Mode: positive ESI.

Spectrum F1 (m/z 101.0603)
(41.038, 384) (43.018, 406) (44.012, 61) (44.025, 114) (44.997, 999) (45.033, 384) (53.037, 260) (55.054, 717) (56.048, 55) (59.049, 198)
Ion C5H9O2+, likely [M+H]+ of C5H8O2; structure open. tR 1042 s.
Structure candidates for C5H8O2 [M+H]+, most likely first: 0.05 4-pentenoic acid, C=CCCC(=O)O; 0.04 Tiglic acid, CC=C(C)C(=O)O; 0.04 Gamma-Valerolactone, CC1CCC(=O)O1; 0.87 something else
Fragment ions: 41.038: C3H5+ loss of C2H4O2; 43.018: C2H3O+ loss of C3H6O; 44.997: CHO2+ loss of C4H8; 45.033: C2H5O+ loss of C3H4O; 55.054: C4H7+ loss of CH2O2; 59.049: C3H7O+ loss of C2H2O

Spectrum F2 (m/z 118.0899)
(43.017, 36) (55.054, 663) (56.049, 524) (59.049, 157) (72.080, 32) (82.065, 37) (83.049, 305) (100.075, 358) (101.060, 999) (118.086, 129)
The ion is C5H12NO2+. tR 1044 s.
Fragment ions: 55.054: C4H7+ loss of CH5NO2; 56.049: C3H6N+ loss of C2H6O2; 59.049: C3H7O+ loss of C2H5NO; 83.049: C5H7O+ loss of H2O + NH3; 100.075: C5H10NO+ loss of H2O; 101.060: C5H9O2+ loss of NH3; 118.086: C5H12NO2+ (precursor)

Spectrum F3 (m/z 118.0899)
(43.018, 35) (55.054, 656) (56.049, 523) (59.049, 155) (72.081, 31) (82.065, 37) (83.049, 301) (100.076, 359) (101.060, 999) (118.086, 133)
The ion is C5H12NO2+. tR 1047 s.
Fragment ions: 55.054: C4H7+ loss of CH5NO2; 56.049: C3H6N+ loss of C2H6O2; 59.049: C3H7O+ loss of C2H5NO; 83.049: C5H7O+ loss of H2O + NH3; 100.076: C5H10NO+ loss of H2O; 101.060: C5H9O2+ loss of NH3; 118.086: C5H12NO2+ (precursor)

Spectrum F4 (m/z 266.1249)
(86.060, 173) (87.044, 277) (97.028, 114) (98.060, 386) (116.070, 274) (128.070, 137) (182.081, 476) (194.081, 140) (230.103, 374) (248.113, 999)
Level 3: related to the [M+H]+ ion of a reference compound, O=CC(NCC(O)C(O)CO)C(O)C(O)C(O)CO, with -H2O (-18.0106 Da). (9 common, 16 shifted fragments) Ion formula C10H20NO7+. The link is tentative. tR 1051 s.
Fragment ions: 86.060: C4H8NO+; 87.044: C4H7O2+; 97.028: C5H5O2+; 98.060: C5H8NO+; 116.070: C5H10NO2+; 128.070: C6H10NO2+; 182.081: C9H12NO3+ loss of CH8O4; 194.081: C10H12NO3+ loss of H8O4; 230.103: C10H16NO5+ loss of 2 H2O; 248.113: C10H18NO6+ loss of H2O

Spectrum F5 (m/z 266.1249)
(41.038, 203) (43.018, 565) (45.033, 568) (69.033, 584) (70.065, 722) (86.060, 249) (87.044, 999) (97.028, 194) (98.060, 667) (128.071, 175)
The ion is C10H20NO7+. Likely class: Carboxylic acids and derivatives. tR 1052 s.
Fragment ions: 41.038: C3H5+; 43.018: C2H3O+; 45.033: C2H5O+; 69.033: C4H5O+; 70.065: C4H8N+; 86.060: C4H8NO+; 87.044: C4H7O2+; 97.028: C5H5O2+; 98.060: C5H8NO+; 128.071: C6H10NO2+

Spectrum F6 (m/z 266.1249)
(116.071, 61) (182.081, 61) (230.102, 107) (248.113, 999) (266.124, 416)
Ion C10H20NO7+, likely [M+H]+ of C10H19NO7; structure open. Likely class: Carboxylic acids and derivatives. tR 1054 s.
Structure candidates for C10H19NO7 [M+H]+, most likely first: 0.11 1-[(3-carboxypropyl)amino]-1-deoxy-fructofuranose, O=C(O)CCCNCC1(O)OC(CO)C(O)C1O; 0.08 O=C(O)CCCNCC1(O)OCC(O)C(O)C1O; 0.06 O=C(O)CCCNCC(=O)C(O)C(O)C(O)CO; 0.03 O=CC(NCCCC(=O)O)C(O)C(O)C(O)CO (in silico); 0.72 something else
Fragment ions: 116.071: C5H10NO2+; 182.081: C9H12NO3+ loss of CH8O4; 230.102: C10H16NO5+ loss of 2 H2O; 248.113: C10H18NO6+ loss of H2O; 266.124: C10H20NO7+ (precursor)

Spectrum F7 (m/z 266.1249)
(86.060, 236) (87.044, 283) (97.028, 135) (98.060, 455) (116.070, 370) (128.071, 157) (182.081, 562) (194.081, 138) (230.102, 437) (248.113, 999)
Ion C10H20NO7+, likely [M+H]+ of C10H19NO7; structure open. tR 1055 s.
Structure candidates for C10H19NO7 [M+H]+, most likely first: 0.16 1-[(3-carboxypropyl)amino]-1-deoxy-fructofuranose, O=C(O)CCCNCC1(O)OC(CO)C(O)C1O; 0.05 O=CC(NCCCC(=O)O)C(O)C(O)C(O)CO (in silico); 0.79 something else
Fragment ions: 86.060: C4H8NO+; 87.044: C4H7O2+; 97.028: C5H5O2+; 98.060: C5H8NO+; 116.070: C5H10NO2+; 128.071: C6H10NO2+; 182.081: C9H12NO3+ loss of CH8O4; 194.081: C10H12NO3+ loss of H8O4; 230.102: C10H16NO5+ loss of 2 H2O; 248.113: C10H18NO6+ loss of H2O

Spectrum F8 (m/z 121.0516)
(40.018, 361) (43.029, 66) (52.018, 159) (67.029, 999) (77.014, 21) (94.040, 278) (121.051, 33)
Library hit: Purine; C5H4N4; [M+H]+; c1ncc2nc[nH]c2n1. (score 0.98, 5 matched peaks). tR 1058 s.
Fragment ions: 40.018: C2H2N+ loss of C3H3N3; 52.018: C3H2N+ loss of C2H3N3; 67.029: C3H3N2+ loss of C2H2N2; 94.040: C4H4N3+ loss of HCN; 121.051: C5H5N4+ (precursor)

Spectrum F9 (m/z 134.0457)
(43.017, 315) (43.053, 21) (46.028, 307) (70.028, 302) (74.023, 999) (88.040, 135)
Putatively Aspartic acid (C4H7NO4, [M+H]+): NC(CC(=O)O)C(=O)O. Belongs to Organic acids and derivatives > Carboxylic acids and derivatives. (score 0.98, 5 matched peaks). tR 1059 s.
Fragment ions: 43.017: C2H3O+ loss of C2H5NO3; 46.028: CH4NO+ loss of C3H4O3; 70.028: C3H4NO+ loss of CH2O2 + H2O; 74.023: C2H4NO2+ loss of C2H4O2; 88.040: C3H6NO2+ loss of CH2O2

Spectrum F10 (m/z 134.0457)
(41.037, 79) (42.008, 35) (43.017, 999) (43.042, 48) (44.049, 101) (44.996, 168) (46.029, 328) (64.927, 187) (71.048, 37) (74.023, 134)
C4H7NO4, seen as [M+H]+. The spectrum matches Aspartic acid, NC(CC(=O)O)C(=O)O (MSI level 2). Class: Organic acids and derivatives / Carboxylic acids and derivatives. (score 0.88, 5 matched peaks). tR 1060 s.
Fragment ions: 43.017: C2H3O+ loss of C2H5NO3; 44.049: C2H6N+ loss of C2H2O4; 46.029: CH4NO+ loss of C3H4O3; 74.023: C2H4NO2+ loss of C2H4O2

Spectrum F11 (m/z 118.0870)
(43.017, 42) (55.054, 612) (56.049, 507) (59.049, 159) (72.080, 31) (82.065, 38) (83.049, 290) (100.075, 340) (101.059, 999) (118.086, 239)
Tentative: 5-aminopentanoate (C5H11NO2, [M+H]+), NCCCCC(=O)O, or a close isomer. Ambiguous: 3-Amino-2,2-dimethylpropanoic acid (CC(C)(CN)C(=O)O) fits too. Belongs to Organic acids and derivatives / Carboxylic acids and derivatives. tR 1061 s.
Fragment ions: 43.017: C2H3O+ loss of C3H9NO; 55.054: C4H7+ loss of CH5NO2; 56.049: C3H6N+ loss of C2H6O2; 59.049: C3H7O+ loss of C2H5NO; 72.080: C4H10N+ loss of CH2O2; 82.065: C5H8N+ loss of 2 H2O; 83.049: C5H7O+ loss of H2O + NH3; 100.075: C5H10NO+ loss of H2O; 101.059: C5H9O2+ loss of NH3; 118.086: C5H12NO2+ (precursor)

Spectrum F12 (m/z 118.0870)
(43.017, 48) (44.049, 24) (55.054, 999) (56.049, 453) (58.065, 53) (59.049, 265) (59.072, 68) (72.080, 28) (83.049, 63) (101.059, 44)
[M+H]+ of C5H11NO2. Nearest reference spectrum 5-aminopentanoate, NCCCCC(=O)O; the fit is partial, so an isomer is as likely. Belongs to Organic acids and derivatives / Carboxylic acids and derivatives. tR 1061 s.
Fragment ions: 43.017: C2H3O+ loss of C3H9NO; 44.049: C2H6N+ loss of C3H6O2; 55.054: C4H7+ loss of CH5NO2; 56.049: C3H6N+ loss of C2H6O2; 59.049: C3H7O+ loss of C2H5NO; 72.080: C4H10N+ loss of CH2O2; 83.049: C5H7O+ loss of H2O + NH3; 101.059: C5H9O2+ loss of NH3

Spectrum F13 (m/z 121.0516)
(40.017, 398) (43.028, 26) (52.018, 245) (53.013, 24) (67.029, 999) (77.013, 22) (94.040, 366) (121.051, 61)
[M+H]+ of Purine (C5H4N4); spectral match. c1ncnc2[nH]cnc12. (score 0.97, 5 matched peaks). tR 1063 s.
Fragment ions: 40.017: C2H2N+ loss of C3H3N3; 52.018: C3H2N+ loss of C2H3N3; 67.029: C3H3N2+ loss of C2H2N2; 94.040: C4H4N3+ loss of HCN; 121.051: C5H5N4+ (precursor)

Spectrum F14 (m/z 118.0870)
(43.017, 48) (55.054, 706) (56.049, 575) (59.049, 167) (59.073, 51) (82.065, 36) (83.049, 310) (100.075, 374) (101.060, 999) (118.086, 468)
[M+H]+ of C5H11NO2. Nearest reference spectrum 5-aminopentanoate, NCCCCC(=O)O; the fit is partial, so an isomer is as likely. The spectrum does not separate it from 3-Amino-2,2-dimethylpropanoic acid (CC(C)(CN)C(=O)O). Belongs to Carboxylic acids and derivatives. tR 1064 s.
Fragment ions: 43.017: C2H3O+ loss of C3H9NO; 55.054: C4H7+ loss of CH5NO2; 56.049: C3H6N+ loss of C2H6O2; 59.049: C3H7O+ loss of C2H5NO; 82.065: C5H8N+ loss of 2 H2O; 83.049: C5H7O+ loss of H2O + NH3; 100.075: C5H10NO+ loss of H2O; 101.060: C5H9O2+ loss of NH3; 118.086: C5H12NO2+ (precursor)

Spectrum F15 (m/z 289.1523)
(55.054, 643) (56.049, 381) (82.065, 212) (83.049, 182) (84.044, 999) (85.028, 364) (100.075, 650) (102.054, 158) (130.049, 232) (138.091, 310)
Ion C11H21N4O5+, likely [M+H]+ of C11H20N4O5; structure open. Likely class: Carboxylic acids and derivatives. tR 1067 s.
Structure candidates for C11H20N4O5 [M+H]+, most likely first: 0.22 N=C(N)NCCCCC(=O)NC(CCC(=O)O)C(=O)O (in silico); 0.78 something else
Fragment ions: 55.054: C4H7+; 56.049: C3H6N+; 82.065: C5H8N+; 83.049: C5H7O+; 84.044: C4H6NO+; 85.028: C4H5O2+; 100.075: C5H10NO+; 102.054: C4H8NO2+; 130.049: C5H8NO3+; 138.091: C8H12NO+

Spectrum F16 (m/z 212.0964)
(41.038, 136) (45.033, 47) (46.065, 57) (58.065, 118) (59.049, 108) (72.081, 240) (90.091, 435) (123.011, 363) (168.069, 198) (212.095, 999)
The ion is C7H18NO4S+. Likely class: Organic sulfonic acids and derivatives. tR 1068 s.
Fragment ions: 41.038: C3H5+; 45.033: C2H5O+; 46.065: C2H8N+; 58.065: C3H8N+; 59.049: C3H7O+; 72.081: C4H10N+; 90.091: C4H12NO+; 123.011: C3H7O3S+ loss of C4H11NO; 168.069: C5H14NO3S+ loss of C2H4O; 212.095: C7H18NO4S+ (precursor)

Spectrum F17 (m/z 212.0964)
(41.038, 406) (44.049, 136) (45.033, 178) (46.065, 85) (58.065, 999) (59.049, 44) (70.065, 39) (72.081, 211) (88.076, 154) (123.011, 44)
The ion is C7H18NO4S+. Likely class: Organic sulfonic acids and derivatives. tR 1068 s.
Fragment ions: 41.038: C3H5+; 44.049: C2H6N+; 45.033: C2H5O+; 46.065: C2H8N+; 58.065: C3H8N+; 59.049: C3H7O+; 72.081: C4H10N+; 88.076: C4H10NO+; 123.011: C3H7O3S+ loss of C4H11NO

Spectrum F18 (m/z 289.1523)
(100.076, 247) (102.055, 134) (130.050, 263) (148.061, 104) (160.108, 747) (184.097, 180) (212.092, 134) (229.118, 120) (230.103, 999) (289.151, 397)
Ion C11H21N4O5+, likely [M+H]+ of C11H20N4O5; structure open. Likely class: Carboxylic acids and derivatives. tR 1069 s.
Structure candidates for C11H20N4O5 [M+H]+, most likely first: 0.21 N=C(N)NCCCCC(=O)NC(CCC(=O)O)C(=O)O (in silico); 0.79 something else
Fragment ions: 100.076: C5H10NO+; 102.055: C4H8NO2+; 130.050: C5H8NO3+; 148.061: C5H10NO4+; 160.108: C6H14N3O2+; 184.097: C9H14NO3+; 212.092: C10H14NO4+ loss of CH7N3O; 229.118: C10H17N2O4+ loss of CH4N2O; 230.103: C10H16NO5+ loss of CH5N3; 289.151: C11H21N4O5+ (precursor)

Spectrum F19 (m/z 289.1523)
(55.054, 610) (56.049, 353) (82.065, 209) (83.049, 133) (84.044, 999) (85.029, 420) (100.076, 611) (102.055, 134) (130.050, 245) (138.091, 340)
Ion C11H21N4O5+, likely [M+H]+ of C11H20N4O5; structure open. Likely class: Carboxylic acids and derivatives. tR 1070 s.
Structure candidates for C11H20N4O5 [M+H]+, most likely first: 0.22 N=C(N)NCCCCC(=O)NC(CCC(=O)O)C(=O)O (in silico); 0.78 something else
Fragment ions: 55.054: C4H7+; 56.049: C3H6N+; 82.065: C5H8N+; 83.049: C5H7O+; 84.044: C4H6NO+; 85.029: C4H5O2+; 100.076: C5H10NO+; 102.055: C4H8NO2+; 130.050: C5H8NO3+; 138.091: C8H12NO+

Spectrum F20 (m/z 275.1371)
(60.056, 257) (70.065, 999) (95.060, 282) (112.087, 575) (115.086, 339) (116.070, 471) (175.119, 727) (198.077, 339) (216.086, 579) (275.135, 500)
Tentative: 5-carbamimidamido-2-(3-carboxypropanoylamino)pentanoic acid (C10H18N4O5, [M+H]+), N=C(N)NCCCC(NC(=O)CCC(=O)O)C(=O)O, or a close isomer. tR 1073 s.
Fragment ions: 70.065: C4H8N+; 95.060: C5H7N2+; 112.087: C5H10N3+; 116.070: C5H10NO2+; 175.119: C6H15N4O2+; 198.077: C9H12NO4+ loss of CH7N3O; 216.086: C9H14NO5+ loss of CH5N3; 275.135: C10H19N4O5+ (precursor)

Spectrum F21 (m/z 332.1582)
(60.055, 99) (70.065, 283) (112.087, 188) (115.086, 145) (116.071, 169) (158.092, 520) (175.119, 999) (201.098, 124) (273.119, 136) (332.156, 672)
Ion C12H22N5O6+, likely [M+H]+ of C12H21N5O6; structure open. tR 1075 s.
Fragment ions: 70.065: C4H8N+; 112.087: C5H10N3+; 115.086: C5H11N2O+; 116.071: C5H10NO2+; 158.092: C6H12N3O2+; 175.119: C6H15N4O2+; 201.098: C7H13N4O3+; 273.119: C10H17N4O5+ loss of C2H5NO; 332.156: C12H22N5O6+ (precursor)

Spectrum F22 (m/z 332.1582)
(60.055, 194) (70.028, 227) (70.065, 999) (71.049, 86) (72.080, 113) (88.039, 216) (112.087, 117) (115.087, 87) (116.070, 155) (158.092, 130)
Ion C12H22N5O6+, likely [M+H]+ of C12H21N5O6; structure open. tR 1075 s.
Fragment ions: 70.028: C3H4NO+; 70.065: C4H8N+; 71.049: C4H7O+; 72.080: C4H10N+; 88.039: C3H6NO2+; 112.087: C5H10N3+; 115.087: C5H11N2O+; 116.070: C5H10NO2+; 158.092: C6H12N3O2+

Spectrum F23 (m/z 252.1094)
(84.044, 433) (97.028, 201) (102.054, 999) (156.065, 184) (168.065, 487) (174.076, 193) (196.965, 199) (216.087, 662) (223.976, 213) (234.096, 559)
Ion C9H18NO7+, likely [M+H]+ of C9H17NO7; structure open. tR 1076 s.
Fragment ions: 84.044: C4H6NO+; 97.028: C5H5O2+; 102.054: C4H8NO2+; 156.065: C7H10NO3+ loss of C2H8O4; 168.065: C8H10NO3+ loss of CH8O4; 174.076: C7H12NO4+ loss of C2H6O3; 216.087: C9H14NO5+ loss of 2 H2O; 234.096: C9H16NO6+ loss of H2O

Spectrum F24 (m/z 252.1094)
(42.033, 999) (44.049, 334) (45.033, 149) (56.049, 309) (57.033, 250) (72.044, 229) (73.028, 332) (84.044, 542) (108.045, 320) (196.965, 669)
Ion C9H18NO7+, likely [M+H]+ of C9H17NO7; structure open. tR 1077 s.
Fragment ions: 42.033: C2H4N+; 44.049: C2H6N+; 45.033: C2H5O+; 56.049: C3H6N+; 57.033: C3H5O+; 72.044: C3H6NO+; 73.028: C3H5O2+; 84.044: C4H6NO+; 108.045: C6H6NO+

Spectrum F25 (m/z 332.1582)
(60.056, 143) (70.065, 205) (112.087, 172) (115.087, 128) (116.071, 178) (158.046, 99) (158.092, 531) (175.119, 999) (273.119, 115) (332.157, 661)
Ion C12H22N5O6+, likely [M+H]+ of C12H21N5O6; structure open. tR 1078 s.
Fragment ions: 70.065: C4H8N+; 112.087: C5H10N3+; 115.087: C5H11N2O+; 116.071: C5H10NO2+; 158.046: C7H4N5+; 158.092: C6H12N3O2+; 175.119: C6H15N4O2+; 273.119: C10H17N4O5+ loss of C2H5NO; 332.157: C12H22N5O6+ (precursor)

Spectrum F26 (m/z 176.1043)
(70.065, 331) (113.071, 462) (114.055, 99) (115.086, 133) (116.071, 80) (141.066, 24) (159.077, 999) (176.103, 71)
C6H13N3O3, seen as [M+H]+. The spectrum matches Citrulline, NC(=O)NCCCC(N)C(=O)O (MSI level 2). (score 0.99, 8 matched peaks). tR 1079 s.
Fragment ions: 70.065: C4H8N+; 113.071: C5H9N2O+ loss of CH5NO2; 114.055: C5H8NO2+ loss of CH6N2O; 115.086: C5H11N2O+ loss of CH3NO2; 116.071: C5H10NO2+ from *CCCC(N)C(=O)O; 141.066: C6H9N2O2+ loss of H2O + NH3; 159.077: C6H11N2O3+ loss of NH3; 176.103: C6H14N3O3+ (precursor)

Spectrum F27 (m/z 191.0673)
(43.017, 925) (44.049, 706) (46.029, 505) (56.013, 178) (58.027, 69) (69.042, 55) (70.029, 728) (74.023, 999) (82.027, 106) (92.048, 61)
Ion C6H11N2O5+, likely [M+H]+ of C6H10N2O5; structure open. tR 1087 s.
Structure candidates for C6H10N2O5 [M+H]+, most likely first: 0.50 H-ASP(GLY-OH)-OH, NC(CC(=O)NCC(=O)O)C(=O)O; 0.06 NC(CC(=O)O)C(=O)NCC(=O)O; 0.44 something else
Fragment ions: 43.017: C2H3O+; 44.049: C2H6N+; 46.029: CH4NO+; 56.013: C2H2NO+; 70.029: C3H4NO+; 74.023: C2H4NO2+

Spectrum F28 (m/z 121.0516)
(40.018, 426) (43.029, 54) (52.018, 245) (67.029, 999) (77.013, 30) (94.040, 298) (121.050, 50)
[M+H]+ of Purine (C5H4N4); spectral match. c12cncnc1[nH]cn2. Compound class: Imidazopyrimidines. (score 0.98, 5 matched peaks). tR 1089 s.
Fragment ions: 40.018: C2H2N+ loss of C3H3N3; 52.018: C3H2N+ loss of C2H3N3; 67.029: C3H3N2+ loss of C2H2N2; 94.040: C4H4N3+ loss of HCN; 121.050: C5H5N4+ (precursor)

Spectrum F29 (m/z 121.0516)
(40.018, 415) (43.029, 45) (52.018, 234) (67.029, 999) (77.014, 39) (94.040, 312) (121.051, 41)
C5H4N4, seen as [M+H]+. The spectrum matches Purine, c1ncc2nc[nH]c2n1 (MSI level 2). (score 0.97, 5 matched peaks). tR 1092 s.
Fragment ions: 40.018: C2H2N+ loss of C3H3N3; 52.018: C3H2N+ loss of C2H3N3; 67.029: C3H3N2+ loss of C2H2N2; 94.040: C4H4N3+ loss of HCN; 121.051: C5H5N4+ (precursor)

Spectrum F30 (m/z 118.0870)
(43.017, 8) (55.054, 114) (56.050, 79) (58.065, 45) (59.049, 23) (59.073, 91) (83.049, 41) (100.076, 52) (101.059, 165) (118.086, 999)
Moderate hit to 5-aminopentanoate, NCCCCC(=O)O; C5H11NO2 as [M+H]+. The formula is firmer than the structure. The spectrum does not separate it from 3-Amino-2,2-dimethylpropanoic acid (CC(C)(CN)C(=O)O). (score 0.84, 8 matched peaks). tR 1094 s.
Fragment ions: 55.054: C4H7+ loss of CH5NO2; 56.050: C3H6N+ loss of C2H6O2; 58.065: C3H8N+ loss of C2H4O2; 59.049: C3H7O+ loss of C2H5NO; 83.049: C5H7O+ loss of H2O + NH3; 100.076: C5H10NO+ loss of H2O; 101.059: C5H9O2+ loss of NH3; 118.086: C5H12NO2+ (precursor)

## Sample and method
Sample origin: Mus musculus
MS platform: Agilent 6545 series quadrupole
Time: day 14
Mouse group: C
Strain: C57BL/6
Material: feces
Project: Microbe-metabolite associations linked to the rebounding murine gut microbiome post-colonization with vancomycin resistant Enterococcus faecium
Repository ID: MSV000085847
